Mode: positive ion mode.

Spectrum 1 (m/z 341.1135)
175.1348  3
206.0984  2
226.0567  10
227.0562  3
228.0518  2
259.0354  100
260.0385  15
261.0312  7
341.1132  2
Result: Likely formula C19H20N2S2 ([M+H]+, ion C19H21N2S2+). Confidence 0.98. Eluted at 8.1 min.
Peaks:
341.1132 = precursor
259.0354 = C13H11N2S2+ (loss of C6H10)
226.0567 = C13H10N2S+•

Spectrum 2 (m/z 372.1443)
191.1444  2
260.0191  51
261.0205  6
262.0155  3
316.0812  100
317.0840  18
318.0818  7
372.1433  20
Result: Likely formula C21H25NOS2 ([M+H]+, ion C21H26NOS2+). Confidence 0.93. Eluted at 8.6 min.
Possible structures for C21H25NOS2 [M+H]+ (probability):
CC(C)(C)c1cc(Sc2nc3ccccc3s2)cc(C(C)(C)C)c1O (in silico) (19%)
CC(C)(C)c1cc(Sc2nc3ccccc3s2)c(O)c(C(C)(C)C)c1 (in silico) (4%)
something else (77%)
Peaks:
372.1433 = precursor
316.0812 = C17H18NOS2+ (loss of C4H8)
260.0191 = C13H10NOS2+

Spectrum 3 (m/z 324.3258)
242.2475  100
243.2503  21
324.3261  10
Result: Likely formula C21H41NO ([M+H]+, ion C21H42NO+). Confidence 0.96. Eluted at 8.7 min.
Possible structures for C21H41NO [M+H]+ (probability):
CCCCCCCCCCCCCCC(=O)NC1CCCCC1 (in silico) (10%)
something else (90%)
Peaks:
324.3261 = precursor
242.2475 = C15H32NO+ (loss of C6H10)

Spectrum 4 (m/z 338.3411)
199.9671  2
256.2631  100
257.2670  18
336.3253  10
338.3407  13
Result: Likely formula C22H43NO ([M+H]+, ion C22H44NO+). Confidence 0.99. Eluted at 9.1 min.
Possible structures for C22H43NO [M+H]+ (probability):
N-cyclohexylhexadecanamide, CCCCCCCCCCCCCCCC(=O)NC1CCCCC1 (59%)
something else (41%)
Peaks:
338.3407 = precursor
256.2631 = C16H34NO+ (loss of C6H10)

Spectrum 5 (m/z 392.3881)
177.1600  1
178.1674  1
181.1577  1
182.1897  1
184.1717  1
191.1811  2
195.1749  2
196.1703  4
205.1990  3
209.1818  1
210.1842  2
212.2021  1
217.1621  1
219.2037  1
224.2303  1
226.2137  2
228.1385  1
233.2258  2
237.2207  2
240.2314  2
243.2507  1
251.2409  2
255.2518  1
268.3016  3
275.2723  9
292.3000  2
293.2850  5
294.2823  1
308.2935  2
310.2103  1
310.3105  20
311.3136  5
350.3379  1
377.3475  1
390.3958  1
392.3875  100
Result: Likely formula C26H49NO ([M+H]+, ion C26H50NO+). Confidence 0.91. Eluted at 9.8 min.
Peaks:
392.3875 = precursor
310.3105 = C20H40NO+ (loss of C6H10)
308.2935 = C20H38NO+ (loss of C6H12)
293.2850 = C20H37O+ (loss of C6H13N)
292.3000 = C20H38N+
275.2723 = C20H35+
240.2314 = C15H30NO+
237.2207 = C16H29O+
233.2258 = C17H29+
210.1842 = C13H24NO+
196.1703 = C12H22NO+
195.1749 = C13H23O+
182.1897 = C12H24N+
181.1577 = C12H21O+

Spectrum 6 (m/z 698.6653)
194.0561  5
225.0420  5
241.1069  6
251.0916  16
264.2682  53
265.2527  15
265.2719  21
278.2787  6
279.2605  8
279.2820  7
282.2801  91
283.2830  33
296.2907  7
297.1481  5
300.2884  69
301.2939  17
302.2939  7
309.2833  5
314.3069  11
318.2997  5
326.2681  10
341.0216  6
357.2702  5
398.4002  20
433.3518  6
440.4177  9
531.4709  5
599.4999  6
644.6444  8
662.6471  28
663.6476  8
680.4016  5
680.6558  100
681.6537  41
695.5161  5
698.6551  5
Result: Likely formula C43H87NO5 ([M+H]+, ion C43H88NO5+). Confidence 0.95. Eluted at 10.2 min.
Peaks:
680.6558 = C43H86NO4+ (loss of H2O)
662.6471 = C43H84NO3+ (loss of 2 H2O)
398.4002 = C25H52NO2+
326.2681 = C19H36NO3+
318.2997 = C18H40NO3+
300.2884 = C18H38NO2+
282.2801 = C18H36NO+
265.2527 = C18H33O+
264.2682 = C18H34N+

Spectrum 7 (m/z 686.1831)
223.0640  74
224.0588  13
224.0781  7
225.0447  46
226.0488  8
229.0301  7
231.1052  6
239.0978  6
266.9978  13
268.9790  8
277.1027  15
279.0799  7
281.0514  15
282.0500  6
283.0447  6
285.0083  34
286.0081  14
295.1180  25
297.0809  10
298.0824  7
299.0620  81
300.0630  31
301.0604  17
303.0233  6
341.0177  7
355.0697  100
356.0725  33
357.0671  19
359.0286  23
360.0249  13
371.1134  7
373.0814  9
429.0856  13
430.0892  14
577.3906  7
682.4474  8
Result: No annotation. Eluted at 10.3 min.

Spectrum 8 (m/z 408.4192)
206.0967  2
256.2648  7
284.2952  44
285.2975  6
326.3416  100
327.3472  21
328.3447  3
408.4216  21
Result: Likely formula C27H53NO ([M+H]+, ion C27H54NO+). Confidence 0.96. Eluted at 10.5 min.
Peaks:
408.4216 = precursor
326.3416 = C21H44NO+ (loss of C6H10)
284.2952 = C18H38NO+

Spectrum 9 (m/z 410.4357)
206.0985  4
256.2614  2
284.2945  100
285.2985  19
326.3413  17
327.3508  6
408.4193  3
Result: Likely formula C27H55NO ([M+H]+, ion C27H56NO+). Class: Fatty Acyls. Confidence 0.97. Eluted at 10.5 min.
Possible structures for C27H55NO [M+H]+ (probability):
N-nonyloctadecanamide, CCCCCCCCCCCCCCCCCC(=O)NCCCCCCCCC (14%)
N-(7-methyloctyl)octadecanamide, CCCCCCCCCCCCCCCCCC(=O)NCCCCCCC(C)C (4%)
something else (82%)
Peaks:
326.3413 = C21H44NO+ (loss of C6H12)
284.2945 = C18H38NO+

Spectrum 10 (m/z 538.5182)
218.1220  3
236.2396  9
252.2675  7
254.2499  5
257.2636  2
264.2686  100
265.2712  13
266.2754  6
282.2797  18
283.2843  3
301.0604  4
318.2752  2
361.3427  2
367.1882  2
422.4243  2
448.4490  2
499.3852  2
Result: ceramide; Cer 18:1;O2/16:0; C34H67NO3; [M+H]+. Double-bond positions are not determined. Eluted at 10.9 min.
Peaks:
282.2797 = C18H36NO+
264.2686 = C18H34N+
252.2675 = C17H34N+

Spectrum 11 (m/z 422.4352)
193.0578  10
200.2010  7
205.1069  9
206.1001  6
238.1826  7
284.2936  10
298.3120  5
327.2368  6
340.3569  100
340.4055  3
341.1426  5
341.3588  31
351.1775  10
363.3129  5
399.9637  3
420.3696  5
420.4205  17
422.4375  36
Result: Ion formula C28H56NO+; adduct and structure open. Confidence 0.92. Eluted at 10.9 min.
Possible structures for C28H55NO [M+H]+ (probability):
N-cyclohexyldocosanamide, CCCCCCCCCCCCCCCCCCCCCC(=O)NC1CCCCC1 (38%)
something else (62%)
Peaks:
422.4375 = precursor
340.3569 = C22H46NO+ (loss of C6H10)
284.2936 = C18H38NO+
200.2010 = C12H26NO+

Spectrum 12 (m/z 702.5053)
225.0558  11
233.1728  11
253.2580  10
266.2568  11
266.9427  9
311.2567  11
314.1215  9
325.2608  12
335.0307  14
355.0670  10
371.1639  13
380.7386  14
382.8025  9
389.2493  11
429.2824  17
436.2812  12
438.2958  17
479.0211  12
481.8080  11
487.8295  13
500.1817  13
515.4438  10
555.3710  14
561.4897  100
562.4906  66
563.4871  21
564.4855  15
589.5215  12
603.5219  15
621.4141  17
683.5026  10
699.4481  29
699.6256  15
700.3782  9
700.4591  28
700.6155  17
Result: phosphatidylethanolamine; PE 33:2; C38H72NO8P; [M+H]+. Only the total of carbons and double bonds is known. Eluted at 12.1 min.
Peaks:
603.5219 = C38H69NO4+•
561.4897 = C36H65O4+
515.4438 = C34H59O3+
438.2958 = C21H45NO6P+
436.2812 = C21H43NO6P+
311.2567 = C19H35O3+
225.0558 = C10H12NO3P+•

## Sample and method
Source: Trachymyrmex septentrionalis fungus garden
Mass spectrometer: maXis
Method: C18 reversed phase, ESI, maXis Q-TOF
Extract: dichloromethane/methanol
Material: fungus garden
Title: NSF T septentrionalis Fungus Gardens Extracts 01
